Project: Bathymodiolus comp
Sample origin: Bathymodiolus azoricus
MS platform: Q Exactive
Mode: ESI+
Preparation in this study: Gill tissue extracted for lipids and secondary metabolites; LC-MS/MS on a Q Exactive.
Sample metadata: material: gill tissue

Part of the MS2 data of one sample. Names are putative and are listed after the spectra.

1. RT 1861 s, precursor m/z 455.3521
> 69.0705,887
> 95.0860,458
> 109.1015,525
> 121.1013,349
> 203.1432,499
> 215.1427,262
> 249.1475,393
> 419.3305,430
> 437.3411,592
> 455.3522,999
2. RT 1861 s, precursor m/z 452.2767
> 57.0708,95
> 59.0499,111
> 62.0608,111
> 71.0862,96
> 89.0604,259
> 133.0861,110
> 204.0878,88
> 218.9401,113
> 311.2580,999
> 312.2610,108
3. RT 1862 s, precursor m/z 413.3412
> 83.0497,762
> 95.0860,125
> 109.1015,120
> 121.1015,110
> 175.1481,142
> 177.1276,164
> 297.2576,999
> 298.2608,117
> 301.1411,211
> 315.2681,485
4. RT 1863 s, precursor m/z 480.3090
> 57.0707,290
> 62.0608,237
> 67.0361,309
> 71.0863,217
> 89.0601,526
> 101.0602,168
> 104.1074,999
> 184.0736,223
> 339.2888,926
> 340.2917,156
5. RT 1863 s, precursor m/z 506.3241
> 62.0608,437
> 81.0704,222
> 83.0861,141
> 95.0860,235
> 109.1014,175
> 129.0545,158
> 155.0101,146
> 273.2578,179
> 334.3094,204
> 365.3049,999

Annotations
1 (455.3521): The ion is C30H47O3+.
Peaks:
69.0705 C5H9+
95.0860 C7H11+
109.1015 C8H13+
121.1013 C9H13+
203.1432 C14H19O+
215.1427 C15H19O+
419.3305 C30H43O+ loss of 2 H2O
437.3411 C30H45O2+ loss of H2O
455.3522 C30H47O3+ (precursor)
2 (452.2767): Level 3: LPE 16:1 | C21H42NO7P | [M+H]+.
Peaks:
57.0708 C4H9+
59.0499 C3H7O+
62.0608 C2H8NO+
71.0862 C5H11+
89.0604 C4H9O2+
133.0861 C6H13O3+
311.2580 C19H35O3+
3 (413.3412): The ion is C28H45O2+. Class: Steroids and steroid derivatives. (p = 1.00).
Peaks:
83.0497 C5H7O+
95.0860 C7H11+
109.1015 C8H13+
121.1015 C9H13+
175.1481 C13H19+
177.1276 C12H17O+
297.2576 C22H33+
315.2681 C22H35O+ loss of C6H10O
4 (480.3090): The ion is C23H47NO7P+. (p = 1.00).
Peaks:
57.0707 C4H9+
62.0608 C2H8NO+
71.0863 C5H11+
89.0601 C4H9O2+
101.0602 C5H9O2+
104.1074 C5H14NO+
184.0736 C5H15NO4P+
5 (506.3241): Lipid: LPE 20:2 (C25H48NO7P, [M+H]+). The chain is known only by its carbons and double bonds.
Peaks:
62.0608 C2H8NO+
81.0704 C6H9+
83.0861 C6H11+
95.0860 C7H11+
109.1014 C8H13+
129.0545 C6H9O3+
155.0101 C3H8O5P+
273.2578 C20H33+
365.3049 C23H41O3+
